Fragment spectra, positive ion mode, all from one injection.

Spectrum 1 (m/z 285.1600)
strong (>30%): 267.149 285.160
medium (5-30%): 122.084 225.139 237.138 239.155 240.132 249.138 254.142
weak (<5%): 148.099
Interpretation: Likely formula C17H20N2O2 ([M+H]+, ion C17H21N2O2+). tR 8.5 min.
Peak formulas, by exact mass: 122.084 C7H10N2+•; 148.099 C9H12N2+•; 225.139 C15H17N2+; 237.138 C16H17N2+; 239.155 C16H19N2+; 249.138 C17H17N2+; 254.142 C16H18N2O+•; 267.149 C17H19N2O+; 285.160 C17H21N2O2+ (precursor)

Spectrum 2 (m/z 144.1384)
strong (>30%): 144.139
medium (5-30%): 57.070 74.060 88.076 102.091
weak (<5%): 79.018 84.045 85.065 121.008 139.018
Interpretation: Likely formula C8H17NO ([M+H]+, ion C8H18NO+). Class: Fatty Acyls. tR 8.5 min.
Chance of each structure for C8H17NO [M+H]+: Octanamide, CCCCCCCC(N)=O: 49%; other: 51%
Peak formulas, by exact mass: 57.070 C4H9+; 74.060 C3H8NO+; 85.065 C5H9O+; 88.076 C4H10NO+; 102.091 C5H12NO+; 144.139 C8H18NO+ (precursor)

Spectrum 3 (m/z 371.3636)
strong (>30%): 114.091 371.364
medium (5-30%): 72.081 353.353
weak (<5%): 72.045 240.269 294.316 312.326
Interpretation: Likely formula C22H46N2O2 ([M+H]+, ion C22H47N2O2+). Class: Carboxylic acids and derivatives. tR 8.5 min.
Peak formulas, by exact mass: 72.045 C3H6NO+; 72.081 C4H10N+; 114.091 C6H12NO+; 240.269 C16H34N+; 294.316 C20H40N+; 312.326 C20H42NO+; 353.353 C22H45N2O+; 371.364 C22H47N2O2+ (precursor)

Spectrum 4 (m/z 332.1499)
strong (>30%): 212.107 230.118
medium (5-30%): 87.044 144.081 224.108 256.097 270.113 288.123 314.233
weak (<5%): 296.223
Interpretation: Likely formula C18H21NO5 ([M+H]+, ion C18H22NO5+). tR 8.5 min.
Peak formulas, by exact mass: 87.044 C4H7O2+; 144.081 C10H10N+; 212.107 C14H14NO+; 224.108 C15H14NO+; 230.118 C14H16NO2+; 256.097 C15H14NO3+; 270.113 C16H16NO3+; 288.123 C16H18NO4+

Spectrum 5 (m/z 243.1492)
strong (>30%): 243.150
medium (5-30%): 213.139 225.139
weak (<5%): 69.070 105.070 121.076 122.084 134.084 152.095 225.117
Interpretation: Likely formula C15H18N2O ([M+H]+, ion C15H19N2O+). tR 8.5 min.
Peak formulas, by exact mass: 69.070 C5H9+; 105.070 C8H9+; 121.076 C7H9N2+; 122.084 C7H10N2+•; 134.084 C8H10N2+•; 152.095 C8H12N2O+•; 213.139 C14H17N2+; 225.139 C15H17N2+; 243.150 C15H19N2O+ (precursor)

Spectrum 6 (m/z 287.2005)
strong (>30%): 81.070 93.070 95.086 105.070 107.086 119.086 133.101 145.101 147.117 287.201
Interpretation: The ion is C19H27O2+. tR 8.6 min.
Peak formulas, by exact mass: 81.070 C6H9+; 93.070 C7H9+; 95.086 C7H11+; 105.070 C8H9+; 107.086 C8H11+; 119.086 C9H11+; 133.101 C10H13+; 145.101 C11H13+; 147.117 C11H15+; 287.201 C19H27O2+ (precursor)

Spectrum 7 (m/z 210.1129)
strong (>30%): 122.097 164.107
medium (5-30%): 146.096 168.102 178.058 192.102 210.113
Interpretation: Likely formula C11H15NO3 ([M+H]+, ion C11H16NO3+). Class: Carboxylic acids and derivatives. tR 8.6 min.
Chance of each structure for C11H15NO3 [M+H]+: CC(=O)c1cccn1C(C(=O)O)C(C)C (in silico): 13%; 3-methyl-2-(2-oxo-3H-azepin-1-yl)butanoic acid, CC(C)C(C(=O)O)N1C=CC=CCC1=O: 6%; other: 81%
Peak formulas, by exact mass: 122.097 C8H12N+; 146.096 C10H12N+; 164.107 C10H14NO+; 168.102 C9H14NO2+; 192.102 C11H14NO2+; 210.113 C11H16NO3+ (precursor)

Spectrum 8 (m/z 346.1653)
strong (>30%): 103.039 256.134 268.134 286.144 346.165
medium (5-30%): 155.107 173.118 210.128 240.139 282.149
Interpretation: Likely formula C19H23NO5 ([M+H]+, ion C19H24NO5+). tR 8.6 min.
Peak formulas, by exact mass: 103.039 C4H7O3+; 155.107 C9H15O2+; 173.118 C9H17O3+; 210.128 C15H16N+; 240.139 C16H18NO+; 256.134 C16H18NO2+; 268.134 C17H18NO2+; 282.149 C18H20NO2+; 286.144 C17H20NO3+; 346.165 C19H24NO5+ (precursor)

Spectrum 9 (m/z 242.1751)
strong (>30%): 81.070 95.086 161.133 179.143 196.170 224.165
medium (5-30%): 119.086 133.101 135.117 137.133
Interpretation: Likely formula C13H23NO3 ([M+H]+, ion C13H24NO3+). tR 8.6 min.
Peak formulas, by exact mass: 81.070 C6H9+; 95.086 C7H11+; 119.086 C9H11+; 133.101 C10H13+; 135.117 C10H15+; 137.133 C10H17+; 161.133 C12H17+; 179.143 C12H19O+; 196.170 C12H22NO+; 224.165 C13H22NO2+

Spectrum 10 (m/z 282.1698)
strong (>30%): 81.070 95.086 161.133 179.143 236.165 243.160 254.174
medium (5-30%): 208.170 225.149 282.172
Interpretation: The ion is C15H24NO4+. Class: Carboxylic acids and derivatives. tR 8.6 min.
Peak formulas, by exact mass: 81.070 C6H9+; 95.086 C7H11+; 161.133 C12H17+; 179.143 C12H19O+; 208.170 C13H22NO+; 225.149 C13H21O3+; 236.165 C14H22NO2+; 243.160 C13H23O4+; 254.174 C14H24NO3+; 282.172 C15H24NO4+ (precursor)

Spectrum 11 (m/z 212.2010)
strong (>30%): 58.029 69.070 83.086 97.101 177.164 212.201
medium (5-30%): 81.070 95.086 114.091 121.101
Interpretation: The ion is C13H26NO+. tR 8.6 min.
Peak formulas, by exact mass: 58.029 C2H4NO+; 69.070 C5H9+; 81.070 C6H9+; 83.086 C6H11+; 95.086 C7H11+; 97.101 C7H13+; 114.091 C6H12NO+; 177.164 C13H21+; 212.201 C13H26NO+ (precursor)

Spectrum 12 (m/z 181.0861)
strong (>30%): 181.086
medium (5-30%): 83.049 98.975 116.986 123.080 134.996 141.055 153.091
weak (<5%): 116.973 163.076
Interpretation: The ion is C10H13O3+. tR 8.8 min.
Peak formulas, by exact mass: 83.049 C5H7O+; 123.080 C8H11O+; 141.055 C7H9O3+; 153.091 C9H13O2+; 163.076 C10H11O2+; 181.086 C10H13O3+ (precursor)

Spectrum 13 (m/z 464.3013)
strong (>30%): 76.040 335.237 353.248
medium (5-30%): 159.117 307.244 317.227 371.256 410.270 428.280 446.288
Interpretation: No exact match. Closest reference: glycohyocholic acid, CC(CCC(=O)NCC(=O)O)C1CCC2C3C(O)C(O)C4CC(O)CCC4(C)C3CCC12C ([M+H-H2O]+ 448.3057), shifted by +15.9949 (+O). (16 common, 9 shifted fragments) That gives C26H42NO6+. The link is tentative. tR 8.9 min.
Peak formulas, by exact mass: 76.040 C2H6NO2+; 159.117 C12H15+; 335.237 C24H31O+; 353.248 C24H33O2+; 428.280 C26H38NO4+

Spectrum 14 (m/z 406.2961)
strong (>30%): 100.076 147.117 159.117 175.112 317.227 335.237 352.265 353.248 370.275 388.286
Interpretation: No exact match. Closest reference: a known compound, CC(CCC(=O)O)C1CCC2C3C(=O)C(O)C4CC(O)CCC4(C)C3CCC12C ([M+H]+ 407.2792), shifted by -0.9840 (+HN -O). 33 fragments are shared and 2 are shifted. Likely C24H39NO4, observed as [M+H]+. The formula is firmer than the structure. tR 8.9 min.
Peak formulas, by exact mass: 147.117 C11H15+; 159.117 C12H15+; 175.112 C12H15O+; 317.227 C24H29+; 335.237 C24H31O+; 352.265 C24H34NO+; 353.248 C24H33O2+; 370.275 C24H36NO2+; 388.286 C24H38NO3+

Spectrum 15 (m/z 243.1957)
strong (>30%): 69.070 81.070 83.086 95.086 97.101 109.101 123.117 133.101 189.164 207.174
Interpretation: The ion is C14H27O3+. tR 8.9 min.
Peak formulas, by exact mass: 69.070 C5H9+; 81.070 C6H9+; 83.086 C6H11+; 95.086 C7H11+; 97.101 C7H13+; 109.101 C8H13+; 123.117 C9H15+; 133.101 C10H13+; 189.164 C14H21+; 207.174 C14H23O+

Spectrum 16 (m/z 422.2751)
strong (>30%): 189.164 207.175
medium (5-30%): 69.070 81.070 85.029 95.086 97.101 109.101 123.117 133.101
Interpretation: Likely formula C20H36O8 ([M+NH4]+, ion C20H40NO8+). tR 8.9 min.
Chance of each structure for C20H36O8 [M+NH4]+: CCC(CCCCCC=CCCCC(=O)O)OC1OC(CO)C(O)C(O)C1O: 7%; CC(CCCCCCC=CCCCC(=O)O)OC1OC(CO)C(O)C(O)C1O (in silico): 3%; other: 90%
Peak formulas, by exact mass: 69.070 C5H9+; 81.070 C6H9+; 85.029 C4H5O2+; 95.086 C7H11+; 97.101 C7H13+; 109.101 C8H13+; 123.117 C9H15+; 133.101 C10H13+; 189.164 C14H21+; 207.175 C14H23O+

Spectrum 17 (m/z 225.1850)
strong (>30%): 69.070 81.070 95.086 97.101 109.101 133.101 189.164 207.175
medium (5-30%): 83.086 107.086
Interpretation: The ion is C14H25O2+. tR 8.9 min.
Peak formulas, by exact mass: 69.070 C5H9+; 81.070 C6H9+; 83.086 C6H11+; 95.086 C7H11+; 97.101 C7H13+; 107.086 C8H11+; 109.101 C8H13+; 189.164 C14H21+; 207.175 C14H23O+

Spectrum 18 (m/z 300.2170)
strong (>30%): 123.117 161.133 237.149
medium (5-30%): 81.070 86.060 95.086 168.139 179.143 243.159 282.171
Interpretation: The ion is C16H30NO4+. tR 8.9 min.
Peak formulas, by exact mass: 81.070 C6H9+; 86.060 C4H8NO+; 95.086 C7H11+; 123.117 C9H15+; 161.133 C12H17+; 168.139 C10H18NO+; 179.143 C12H19O+; 237.149 C14H21O3+; 243.159 C13H23O4+

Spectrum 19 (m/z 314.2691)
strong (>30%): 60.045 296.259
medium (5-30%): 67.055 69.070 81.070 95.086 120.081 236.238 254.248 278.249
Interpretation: The ion is C18H36NO3+. tR 8.9 min.
Peak formulas, by exact mass: 60.045 C2H6NO+; 67.055 C5H7+; 69.070 C5H9+; 81.070 C6H9+; 95.086 C7H11+; 120.081 C8H10N+; 236.238 C16H30N+; 254.248 C16H32NO+; 278.249 C18H32NO+; 296.259 C18H34NO2+

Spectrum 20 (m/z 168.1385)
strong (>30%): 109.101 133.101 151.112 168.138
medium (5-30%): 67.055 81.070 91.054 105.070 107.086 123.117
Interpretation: The ion is C10H18NO+. Co-elutes with scan 18, which gives this ion as a fragment: possibly formed in the source. tR 8.9 min.
Peak formulas, by exact mass: 67.055 C5H7+; 81.070 C6H9+; 91.054 C7H7+; 105.070 C8H9+; 107.086 C8H11+; 109.101 C8H13+; 123.117 C9H15+; 133.101 C10H13+; 151.112 C10H15O+; 168.138 C10H18NO+ (precursor)

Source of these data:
Species: Bacteroides thetaiotaomicron
Instrument: Q Exactive
Sample: method: C18 reverse phase, positive mode, Q Exactive; strain: VPI-5482; extract: C18 SPE, methanol-water (1:1); medium: PSB; time: 72 h; treatment: Fries extract
Dataset: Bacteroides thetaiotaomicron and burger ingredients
